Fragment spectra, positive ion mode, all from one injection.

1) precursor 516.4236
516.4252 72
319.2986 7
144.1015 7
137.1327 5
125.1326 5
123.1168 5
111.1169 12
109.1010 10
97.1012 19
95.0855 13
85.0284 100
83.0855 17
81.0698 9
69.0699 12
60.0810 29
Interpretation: CAR 22:0;O2, C29H57NO6, [M+H]+; acylcarnitine by its class-specific fragments. Eluted at 6.0 min.
Fragment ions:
60.0810: C3H10N+
69.0699: C5H9+
81.0698: C6H9+
83.0855: C6H11+
85.0284: C4H5O2+
95.0855: C7H11+
97.1012: C7H13+
109.1010: C8H13+
111.1169: C8H15+
123.1168: C9H15+
125.1326: C9H17+
137.1327: C10H17+
144.1015: C7H14NO2+
516.4252: C29H58NO6+ precursor

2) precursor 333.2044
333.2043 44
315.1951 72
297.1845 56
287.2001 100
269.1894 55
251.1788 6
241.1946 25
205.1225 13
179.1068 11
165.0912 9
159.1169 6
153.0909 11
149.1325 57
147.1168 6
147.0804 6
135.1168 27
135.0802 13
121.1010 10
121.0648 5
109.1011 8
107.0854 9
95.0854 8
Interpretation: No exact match. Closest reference: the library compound, C=CC1(C)CC(O)C2(CCC3C(C)(C(=O)O)CCCC3(C)C2=O)C1 ([M+H]+ 335.2217), shifted by -2.0157 (-H2). So [M+H]+ of C20H28O4. Suggests two fewer hydrogens (one more ring or double bond). Treat the relationship as a lead only. Eluted at 6.2 min.
Fragment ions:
107.0854: C8H11+
109.1011: C8H13+
121.0648: C8H9O+
121.1010: C9H13+
135.1168: C10H15+
147.0804: C10H11O+
147.1168: C11H15+
149.1325: C11H17+
159.1169: C12H15+
179.1068: C11H15O2+
205.1225: C13H17O2+
241.1946: C18H25+ (loss of C2H4O4)
251.1788: C19H23+ (loss of CH6O4)
269.1894: C19H25O+ (loss of CH2O2 + H2O)
287.2001: C19H27O2+ (loss of CH2O2)
297.1845: C20H25O2+ (loss of 2 H2O)
315.1951: C20H27O3+ (loss of H2O)
333.2043: C20H29O4+ precursor

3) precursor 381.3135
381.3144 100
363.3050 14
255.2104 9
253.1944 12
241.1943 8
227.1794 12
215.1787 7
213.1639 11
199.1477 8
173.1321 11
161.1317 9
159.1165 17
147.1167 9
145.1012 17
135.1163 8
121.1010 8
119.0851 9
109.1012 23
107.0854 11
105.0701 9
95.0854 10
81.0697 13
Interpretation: Level 3: related to the [M+H-H2O]+ ion of 22R-hydroxycholesterol (LMST01010086), CC(C)CCC(O)C(C)C1CCC2C3CC=C4CC(O)CCC4(C)C3CCC12C, with -H4 (-4.0313 Da). Ion formula C27H41O+. The scaffold is a hypothesis. Eluted at 5.9 min.
Fragment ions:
81.0697: C6H9+
95.0854: C7H11+
105.0701: C8H9+
107.0854: C8H11+
109.1012: C8H13+
119.0851: C9H11+
121.1010: C9H13+
135.1163: C10H15+
145.1012: C11H13+
147.1167: C11H15+
159.1165: C12H15+
161.1317: C12H17+
173.1321: C13H17+
199.1477: C15H19+
213.1639: C16H21+
215.1787: C16H23+
227.1794: C17H23+
241.1943: C18H25+
253.1944: C19H25+
255.2104: C19H27+
363.3050: C27H39+ (loss of H2O)
381.3144: C27H41O+ precursor

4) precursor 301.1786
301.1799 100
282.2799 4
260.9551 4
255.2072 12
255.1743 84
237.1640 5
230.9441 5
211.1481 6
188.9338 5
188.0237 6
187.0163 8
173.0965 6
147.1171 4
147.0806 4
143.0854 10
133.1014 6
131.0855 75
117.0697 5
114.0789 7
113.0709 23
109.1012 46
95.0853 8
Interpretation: C19H25O3+; most likely C19H24O3 as [M+H]+. No structure assigned. Class: Prenol lipids. Eluted at 6.2 min.
Fragment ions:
95.0853: C7H11+
109.1012: C8H13+
117.0697: C9H9+
131.0855: C10H11+
133.1014: C10H13+
143.0854: C11H11+
147.0806: C10H11O+
147.1171: C11H15+
173.0965: C12H13O+
211.1481: C16H19+ (loss of C3H6O3)
237.1640: C18H21+ (loss of CH2O2 + H2O)
255.1743: C18H23O+ (loss of CH2O2)
301.1799: C19H25O3+ precursor
Ranked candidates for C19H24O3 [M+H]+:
Angustanoic acid G, CC(=O)c1ccc2c(c1)CCC1C(C)(C(=O)O)CCCC21C, p=49%
not listed, p=51%

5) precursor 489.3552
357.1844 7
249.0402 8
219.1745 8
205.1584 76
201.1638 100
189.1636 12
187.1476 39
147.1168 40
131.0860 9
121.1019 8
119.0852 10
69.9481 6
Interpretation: The ion is C30H49O5+. Eluted at 6.2 min.
Fragment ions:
119.0852: C9H11+
121.1019: C9H13+
131.0860: C10H11+
147.1168: C11H15+
187.1476: C14H19+
189.1636: C14H21+
201.1638: C15H21+
205.1584: C14H21O+
219.1745: C15H23O+

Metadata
Organism: Nasua nasua
MS platform: Q Exactive
This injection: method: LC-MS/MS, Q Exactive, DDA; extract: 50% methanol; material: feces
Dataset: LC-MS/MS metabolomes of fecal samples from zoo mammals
Keywords: Feces
